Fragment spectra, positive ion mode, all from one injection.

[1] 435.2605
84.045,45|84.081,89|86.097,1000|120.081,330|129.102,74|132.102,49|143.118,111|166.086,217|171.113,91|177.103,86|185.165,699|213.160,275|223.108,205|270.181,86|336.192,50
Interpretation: Likely formula C22H34N4O5 ([M+H]+, ion C22H35N4O5+). Likely class: Polypeptides. (p = 0.98). tR 5.0 min.
Fragment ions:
m/z 336.192 C17H26N3O4+ (C5H9NO lost)
m/z 270.181 C13H24N3O3+ (C9H11NO2 lost)
m/z 223.108 C11H15N2O3+
m/z 213.160 C11H21N2O2+
m/z 185.165 C10H21N2O+
m/z 177.103 C10H13N2O+
m/z 171.113 C8H15N2O2+
m/z 166.086 C9H12NO2+
m/z 143.118 C7H15N2O+
m/z 132.102 C6H14NO2+
m/z 86.097 C5H12N+
m/z 84.081 C5H10N+
m/z 84.045 C4H6NO+

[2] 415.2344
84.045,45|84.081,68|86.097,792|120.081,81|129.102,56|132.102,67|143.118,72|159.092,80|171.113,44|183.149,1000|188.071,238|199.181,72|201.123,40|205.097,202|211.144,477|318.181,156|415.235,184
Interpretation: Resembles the [M+H]+ spectrum of Neogen (CCC(C)C(N)C(=O)NC(CCC(=O)O)C(=O)NC(Cc1c[nH]c2ccccc12)C(=O)O, m/z 447.2238); the precursor differs by -O2. (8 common, 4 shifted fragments) That gives C22H30N4O4 ([M+H]+). The formula is firmer than the structure. tR 5.0 min.
Fragment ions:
m/z 415.235 C22H31N4O4+ precursor
m/z 211.144 C11H19N2O2+
m/z 205.097 C11H13N2O2+
m/z 188.071 C11H10NO2+
m/z 183.149 C10H19N2O+
m/z 159.092 C10H11N2+
m/z 86.097 C5H12N+
m/z 84.045 C4H6NO+

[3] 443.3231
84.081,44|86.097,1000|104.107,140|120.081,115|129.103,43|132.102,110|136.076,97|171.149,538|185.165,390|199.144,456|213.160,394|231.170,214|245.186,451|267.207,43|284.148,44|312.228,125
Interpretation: Likely formula C22H42N4O5 ([M+H]+, ion C22H43N4O5+). (p = 0.99). tR 5.1 min.
Fragment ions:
m/z 312.228 C16H30N3O3+ (C6H13NO2 lost)
m/z 267.207 C15H27N2O2+ (C7H16N2O3 lost)
m/z 245.186 C12H25N2O3+ (C10H18N2O2 lost)
m/z 231.170 C11H23N2O3+
m/z 213.160 C11H21N2O2+
m/z 199.144 C10H19N2O2+
m/z 185.165 C10H21N2O+
m/z 171.149 C9H19N2O+
m/z 136.076 C8H10NO+
m/z 132.102 C6H14NO2+
m/z 104.107 C5H14NO+
m/z 86.097 C5H12N+
m/z 84.081 C5H10N+

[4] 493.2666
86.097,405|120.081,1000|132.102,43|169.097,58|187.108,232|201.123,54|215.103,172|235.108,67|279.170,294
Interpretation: Likely formula C24H36N4O7 ([M+H]+, ion C24H37N4O7+). Likely class: Polypeptides. (p = 0.94). tR 5.1 min.
Fragment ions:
m/z 279.170 C15H23N2O3+
m/z 235.108 C12H15N2O3+
m/z 215.103 C9H15N2O4+
m/z 201.123 C9H17N2O3+
m/z 187.108 C8H15N2O3+
m/z 169.097 C8H13N2O2+
m/z 132.102 C6H14NO2+
m/z 86.097 C5H12N+

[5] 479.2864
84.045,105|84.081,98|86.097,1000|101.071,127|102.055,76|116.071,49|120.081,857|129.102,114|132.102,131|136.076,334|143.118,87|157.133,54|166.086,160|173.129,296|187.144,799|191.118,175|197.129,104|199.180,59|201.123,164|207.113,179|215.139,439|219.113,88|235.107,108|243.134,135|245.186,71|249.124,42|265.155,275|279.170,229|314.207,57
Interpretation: Likely formula C24H38N4O6 ([M+H]+, ion C24H39N4O6+). Likely class: Polypeptides. (p = 0.98). tR 4.9 min.
Fragment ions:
m/z 314.207 C15H28N3O4+ (C9H11NO2 lost)
m/z 279.170 C15H23N2O3+
m/z 265.155 C14H21N2O3+
m/z 249.124 C13H17N2O3+
m/z 245.186 C12H25N2O3+
m/z 243.134 C11H19N2O4+
m/z 235.107 C12H15N2O3+
m/z 219.113 C12H15N2O2+
m/z 215.139 C10H19N2O3+
m/z 207.113 C11H15N2O2+
m/z 201.123 C9H17N2O3+
m/z 199.180 C11H23N2O+
m/z 197.129 C10H17N2O2+
m/z 191.118 C11H15N2O+
m/z 187.144 C9H19N2O2+
m/z 173.129 C8H17N2O2+
m/z 166.086 C9H12NO2+
m/z 157.133 C8H17N2O+
m/z 143.118 C7H15N2O+
m/z 136.076 C8H10NO+
m/z 132.102 C6H14NO2+
m/z 116.071 C5H10NO2+
m/z 102.055 C4H8NO2+
m/z 101.071 C4H9N2O+
m/z 86.097 C5H12N+
m/z 84.081 C5H10N+
m/z 84.045 C4H6NO+

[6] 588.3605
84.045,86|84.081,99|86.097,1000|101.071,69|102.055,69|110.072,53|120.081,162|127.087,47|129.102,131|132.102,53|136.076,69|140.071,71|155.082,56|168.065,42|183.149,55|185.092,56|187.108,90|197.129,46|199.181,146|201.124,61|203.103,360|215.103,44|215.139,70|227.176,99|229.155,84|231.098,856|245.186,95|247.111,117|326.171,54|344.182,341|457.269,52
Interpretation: Likely formula C27H49N5O9 ([M+H]+, ion C27H50N5O9+). Likely class: Carboxylic acids and derivatives. (p = 0.95). tR 5.0 min.
Fragment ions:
m/z 344.182 C15H26N3O6+
m/z 326.171 C15H24N3O5+
m/z 247.111 C16H13N3+•
m/z 245.186 C12H25N2O3+
m/z 231.098 C9H15N2O5+
m/z 229.155 C11H21N2O3+
m/z 227.176 C12H23N2O2+
m/z 215.139 C10H19N2O3+
m/z 215.103 C9H15N2O4+
m/z 203.103 C8H15N2O4+
m/z 201.124 C9H17N2O3+
m/z 199.181 C11H23N2O+
m/z 197.129 C10H17N2O2+
m/z 187.108 C8H15N2O3+
m/z 185.092 C8H13N2O3+
m/z 183.149 C10H19N2O+
m/z 168.065 C8H10NO3+
m/z 155.082 C7H11N2O2+
m/z 140.071 C7H10NO2+
m/z 136.076 C8H10NO+
m/z 132.102 C6H14NO2+
m/z 127.087 C6H11N2O+
m/z 110.072 C5H8N3+
m/z 102.055 C4H8NO2+
m/z 101.071 C4H9N2O+
m/z 86.097 C5H12N+
m/z 84.081 C5H10N+
m/z 84.045 C4H6NO+

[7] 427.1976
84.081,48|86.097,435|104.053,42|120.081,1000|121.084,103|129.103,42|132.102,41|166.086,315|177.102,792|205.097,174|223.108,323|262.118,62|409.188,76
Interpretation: Likely formula C22H26N4O5 ([M+H]+, ion C22H27N4O5+). Likely class: Carboxylic acids and derivatives. (p = 0.97). tR 5.0 min.
Fragment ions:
m/z 409.188 C22H25N4O4+ (H2O lost)
m/z 262.118 C13H16N3O3+ (C9H11NO2 lost)
m/z 223.108 C11H15N2O3+
m/z 205.097 C11H13N2O2+
m/z 177.102 C10H13N2O+
m/z 166.086 C9H12NO2+
m/z 132.102 C6H14NO2+
m/z 86.097 C5H12N+
m/z 84.081 C5H10N+
Chance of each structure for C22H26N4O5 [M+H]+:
PheGlyGlyPhe, NC(Cc1ccccc1)C(=O)NCC(=O)NCC(=O)NC(Cc1ccccc1)C(=O)O, p=0.12
NCC(=O)NC(Cc1ccccc1)C(=O)NCC(=O)NC(Cc1ccccc1)C(=O)O (in silico), p=0.09
NC(Cc1ccccc1)C(=O)NCC(=O)NC(Cc1ccccc1)C(=O)NCC(=O)O, p=0.03
NCC(=O)NC(Cc1ccccc1)C(=O)OC(=O)C(Cc1ccccc1)NC(=O)CN (in silico), p=0.03
not listed, p=0.73

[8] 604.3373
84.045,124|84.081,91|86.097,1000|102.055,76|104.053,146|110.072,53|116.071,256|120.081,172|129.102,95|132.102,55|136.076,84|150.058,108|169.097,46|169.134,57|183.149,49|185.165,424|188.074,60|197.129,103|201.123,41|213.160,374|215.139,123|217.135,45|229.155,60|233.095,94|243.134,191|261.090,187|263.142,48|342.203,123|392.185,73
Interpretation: Likely formula C27H49N5O8S ([M+H]+, ion C27H50N5O8S+). Likely class: Carboxylic acids and derivatives. (p = 0.97). tR 5.2 min.
Fragment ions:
m/z 392.185 C16H30N3O6S+
m/z 342.203 C16H28N3O5+
m/z 243.134 C11H19N2O4+
m/z 233.095 C9H17N2O3S+
m/z 229.155 C11H21N2O3+
m/z 215.139 C10H19N2O3+
m/z 213.160 C11H21N2O2+
m/z 201.123 C9H17N2O3+
m/z 197.129 C10H17N2O2+
m/z 188.074 C8H14NO2S+
m/z 185.165 C10H21N2O+
m/z 183.149 C10H19N2O+
m/z 169.134 C9H17N2O+
m/z 169.097 C8H13N2O2+
m/z 150.058 C5H12NO2S+
m/z 136.076 C8H10NO+
m/z 132.102 C6H14NO2+
m/z 116.071 C5H10NO2+
m/z 110.072 C5H8N3+
m/z 104.053 C4H10NS+
m/z 102.055 C4H8NO2+
m/z 86.097 C5H12N+
m/z 84.081 C5H10N+
m/z 84.045 C4H6NO+

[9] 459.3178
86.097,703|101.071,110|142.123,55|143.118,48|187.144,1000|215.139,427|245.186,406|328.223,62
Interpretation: Likely formula C22H42N4O6 ([M+H]+, ion C22H43N4O6+). (p = 1.00). tR 5.1 min.
Fragment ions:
m/z 328.223 C16H30N3O4+ (C6H13NO2 lost)
m/z 245.186 C12H25N2O3+
m/z 215.139 C10H19N2O3+
m/z 187.144 C9H19N2O2+
m/z 143.118 C7H15N2O+
m/z 142.123 C8H16NO+
m/z 101.071 C4H9N2O+
m/z 86.097 C5H12N+

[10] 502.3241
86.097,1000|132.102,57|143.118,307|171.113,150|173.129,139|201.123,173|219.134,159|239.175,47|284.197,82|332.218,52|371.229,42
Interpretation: Likely formula C23H43N5O7 ([M+H]+, ion C23H44N5O7+). Likely class: Carboxylic acids and derivatives. (p = 0.98). tR 5.2 min.
Fragment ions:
m/z 371.229 C17H31N4O5+ (C6H13NO2 lost)
m/z 332.218 C15H30N3O5+ (C8H14N2O2 lost)
m/z 284.197 C14H26N3O3+
m/z 239.175 C13H23N2O2+
m/z 219.134 C9H19N2O4+
m/z 201.123 C9H17N2O3+
m/z 173.129 C8H17N2O2+
m/z 171.113 C8H15N2O2+
m/z 143.118 C7H15N2O+
m/z 132.102 C6H14NO2+
m/z 86.097 C5H12N+

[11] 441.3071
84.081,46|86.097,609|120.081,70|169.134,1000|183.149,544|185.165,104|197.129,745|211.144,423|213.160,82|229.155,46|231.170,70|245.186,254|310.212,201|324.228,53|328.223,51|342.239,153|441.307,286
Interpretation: Likely formula C22H40N4O5 ([M+H]+, ion C22H41N4O5+). (p = 0.99). tR 4.9 min.
Fragment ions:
m/z 441.307 C22H41N4O5+ precursor
m/z 342.239 C17H32N3O4+ (C5H9NO lost)
m/z 328.223 C16H30N3O4+ (C6H11NO lost)
m/z 324.228 C17H30N3O3+ (C5H11NO2 lost)
m/z 310.212 C16H28N3O3+ (C6H13NO2 lost)
m/z 245.186 C12H25N2O3+ (C10H16N2O2 lost)
m/z 231.170 C11H23N2O3+
m/z 229.155 C11H21N2O3+
m/z 213.160 C11H21N2O2+
m/z 211.144 C11H19N2O2+
m/z 197.129 C10H17N2O2+
m/z 185.165 C10H21N2O+
m/z 183.149 C10H19N2O+
m/z 169.134 C9H17N2O+
m/z 86.097 C5H12N+
m/z 84.081 C5H10N+

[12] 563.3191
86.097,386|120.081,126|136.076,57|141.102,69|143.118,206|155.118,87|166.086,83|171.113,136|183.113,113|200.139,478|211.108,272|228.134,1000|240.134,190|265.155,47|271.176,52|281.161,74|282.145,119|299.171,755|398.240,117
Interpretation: Likely formula C27H42N6O7 ([M+H]+, ion C27H43N6O7+). Likely class: Carboxylic acids and derivatives. (p = 0.98). tR 5.1 min.
Fragment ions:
m/z 398.240 C18H32N5O5+ (C9H11NO2 lost)
m/z 299.171 C13H23N4O4+
m/z 282.145 C13H20N3O4+
m/z 281.161 C13H21N4O3+
m/z 271.176 C12H23N4O3+
m/z 265.155 C14H21N2O3+
m/z 240.134 C11H18N3O3+
m/z 228.134 C10H18N3O3+
m/z 211.108 C10H15N2O3+
m/z 200.139 C9H18N3O2+
m/z 183.113 C9H15N2O2+
m/z 171.113 C8H15N2O2+
m/z 166.086 C9H12NO2+
m/z 155.118 C8H15N2O+
m/z 143.118 C7H15N2O+
m/z 141.102 C7H13N2O+
m/z 136.076 C8H10NO+
m/z 86.097 C5H12N+
Chance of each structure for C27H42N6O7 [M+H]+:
CC(C)CC(NC(=O)C(N)CC(N)=O)C(=O)NC(C)C(=O)NC(C(=O)NC(Cc1ccccc1)C(=O)O)C(C)C (in silico), p=0.20
not listed, p=0.80

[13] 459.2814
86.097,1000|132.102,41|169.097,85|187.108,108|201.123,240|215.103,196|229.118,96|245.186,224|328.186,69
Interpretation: Likely formula C21H38N4O7 ([M+H]+, ion C21H39N4O7+). (p = 0.91). tR 4.8 min.
Fragment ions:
m/z 328.186 C15H26N3O5+ (C6H13NO2 lost)
m/z 245.186 C12H25N2O3+
m/z 229.118 C10H17N2O4+
m/z 215.103 C9H15N2O4+
m/z 201.123 C9H17N2O3+
m/z 187.108 C8H15N2O3+
m/z 169.097 C8H13N2O2+
m/z 132.102 C6H14NO2+
m/z 86.097 C5H12N+

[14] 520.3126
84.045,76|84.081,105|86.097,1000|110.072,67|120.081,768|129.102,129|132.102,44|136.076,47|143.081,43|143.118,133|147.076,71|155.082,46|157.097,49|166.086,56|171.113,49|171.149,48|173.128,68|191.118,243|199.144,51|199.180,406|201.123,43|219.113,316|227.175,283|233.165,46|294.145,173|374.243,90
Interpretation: Likely formula C26H41N5O6 ([M+H]+, ion C26H42N5O6+). Likely class: Polypeptides. (p = 0.99). tR 4.8 min.
Fragment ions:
m/z 374.243 C21H32N3O3+ (C5H10N2O3 lost)
m/z 294.145 C14H20N3O4+
m/z 233.165 C14H21N2O+
m/z 227.175 C12H23N2O2+
m/z 219.113 C12H15N2O2+
m/z 201.123 C9H17N2O3+
m/z 199.180 C11H23N2O+
m/z 199.144 C10H19N2O2+
m/z 191.118 C11H15N2O+
m/z 173.128 C8H17N2O2+
m/z 171.149 C9H19N2O+
m/z 171.113 C8H15N2O2+
m/z 166.086 C9H12NO2+
m/z 157.097 C7H13N2O2+
m/z 155.082 C7H11N2O2+
m/z 147.076 C5H11N2O3+
m/z 143.118 C7H15N2O+
m/z 143.081 C6H11N2O2+
m/z 136.076 C8H10NO+
m/z 132.102 C6H14NO2+
m/z 110.072 C5H8N3+
m/z 86.097 C5H12N+
m/z 84.081 C5H10N+
m/z 84.045 C4H6NO+

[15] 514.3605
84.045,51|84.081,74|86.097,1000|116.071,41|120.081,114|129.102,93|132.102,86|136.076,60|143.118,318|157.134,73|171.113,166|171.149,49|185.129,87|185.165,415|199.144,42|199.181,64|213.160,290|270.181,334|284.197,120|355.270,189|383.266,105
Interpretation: Likely formula C25H47N5O6 ([M+H]+, ion C25H48N5O6+). (p = 0.92). tR 5.2 min.
Fragment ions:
m/z 383.266 C19H35N4O4+ (C6H13NO2 lost)
m/z 355.270 C18H35N4O3+ (C7H13NO3 lost)
m/z 284.197 C14H26N3O3+
m/z 270.181 C13H24N3O3+
m/z 213.160 C11H21N2O2+
m/z 199.181 C11H23N2O+
m/z 199.144 C10H19N2O2+
m/z 185.165 C10H21N2O+
m/z 185.129 C9H17N2O2+
m/z 171.149 C9H19N2O+
m/z 171.113 C8H15N2O2+
m/z 157.134 C8H17N2O+
m/z 143.118 C7H15N2O+
m/z 136.076 C8H10NO+
m/z 132.102 C6H14NO2+
m/z 116.071 C5H10NO2+
m/z 86.097 C5H12N+
m/z 84.081 C5H10N+
m/z 84.045 C4H6NO+

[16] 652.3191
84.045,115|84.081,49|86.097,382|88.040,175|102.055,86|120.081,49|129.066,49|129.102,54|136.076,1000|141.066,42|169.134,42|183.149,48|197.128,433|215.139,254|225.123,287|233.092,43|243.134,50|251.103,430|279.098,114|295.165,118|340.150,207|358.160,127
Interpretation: Likely formula C30H45N5O11 ([M+H]+, ion C30H46N5O11+). Likely class: Polypeptides. (p = 0.99). tR 4.8 min.
Fragment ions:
m/z 340.150 C15H22N3O6+
m/z 295.165 C15H23N2O4+
m/z 279.098 C13H15N2O5+
m/z 251.103 C12H15N2O4+
m/z 243.134 C11H19N2O4+
m/z 233.092 C12H13N2O3+
m/z 225.123 C11H17N2O3+
m/z 215.139 C10H19N2O3+
m/z 197.128 C10H17N2O2+
m/z 183.149 C10H19N2O+
m/z 169.134 C9H17N2O+
m/z 141.066 C6H9N2O2+
m/z 136.076 C8H10NO+
m/z 129.066 C5H9N2O2+
m/z 102.055 C4H8NO2+
m/z 88.040 C3H6NO2+
m/z 86.097 C5H12N+
m/z 84.081 C5H10N+
m/z 84.045 C4H6NO+

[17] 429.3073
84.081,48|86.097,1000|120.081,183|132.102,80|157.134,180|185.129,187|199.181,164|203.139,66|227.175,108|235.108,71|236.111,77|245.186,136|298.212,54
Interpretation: Likely formula C21H40N4O5 ([M+H]+, ion C21H41N4O5+). Likely class: Polypeptides. (p = 0.97). tR 5.1 min.
Fragment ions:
m/z 298.212 C15H28N3O3+ (C6H13NO2 lost)
m/z 245.186 C12H25N2O3+ (C9H16N2O2 lost)
m/z 235.108 C12H15N2O3+ (C9H26N2O2 lost)
m/z 227.175 C12H23N2O2+
m/z 203.139 C9H19N2O3+
m/z 199.181 C11H23N2O+
m/z 185.129 C9H17N2O2+
m/z 157.134 C8H17N2O+
m/z 132.102 C6H14NO2+
m/z 86.097 C5H12N+
m/z 84.081 C5H10N+

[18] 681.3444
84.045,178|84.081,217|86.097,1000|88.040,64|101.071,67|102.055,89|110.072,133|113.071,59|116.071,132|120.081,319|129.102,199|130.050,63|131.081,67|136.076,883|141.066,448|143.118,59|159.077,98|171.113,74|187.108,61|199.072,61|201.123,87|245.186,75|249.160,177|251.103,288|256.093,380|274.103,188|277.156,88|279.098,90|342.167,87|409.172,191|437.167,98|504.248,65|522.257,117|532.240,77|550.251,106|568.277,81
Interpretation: Likely formula C31H48N6O11 ([M+H]+, ion C31H49N6O11+). Likely class: Polypeptides. (p = 0.99). tR 5.0 min.
Fragment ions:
m/z 550.251 C25H36N5O9+ (C6H13NO2 lost)
m/z 532.240 C25H34N5O8+ (C6H15NO3 lost)
m/z 522.257 C24H36N5O8+ (C7H13NO3 lost)
m/z 437.167 C19H25N4O8+
m/z 342.167 C15H24N3O6+
m/z 277.156 C15H21N2O3+
m/z 274.103 C10H16N3O6+
m/z 256.093 C10H14N3O5+
m/z 251.103 C12H15N2O4+
m/z 249.160 C14H21N2O2+
m/z 245.186 C12H25N2O3+
m/z 201.123 C9H17N2O3+
m/z 199.072 C8H11N2O4+
m/z 187.108 C8H15N2O3+
m/z 171.113 C8H15N2O2+
m/z 159.077 C6H11N2O3+
m/z 143.118 C7H15N2O+
m/z 141.066 C6H9N2O2+
m/z 136.076 C8H10NO+
m/z 131.081 C5H11N2O2+
m/z 130.050 C5H8NO3+
m/z 116.071 C5H10NO2+
m/z 113.071 C5H9N2O+
m/z 110.072 C5H8N3+
m/z 102.055 C4H8NO2+
m/z 101.071 C4H9N2O+
m/z 88.040 C3H6NO2+
m/z 86.097 C5H12N+
m/z 84.081 C5H10N+
m/z 84.045 C4H6NO+

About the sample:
Source given for the study: Lingulodinium
Mass spectrometer: Q Exactive
Study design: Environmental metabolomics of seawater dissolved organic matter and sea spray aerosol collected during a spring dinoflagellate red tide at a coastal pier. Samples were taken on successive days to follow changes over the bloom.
Run details: material: seawater dissolved organic matter (PPL extracted); setting: coastal pier, red tide bloom; method: positive mode
Project: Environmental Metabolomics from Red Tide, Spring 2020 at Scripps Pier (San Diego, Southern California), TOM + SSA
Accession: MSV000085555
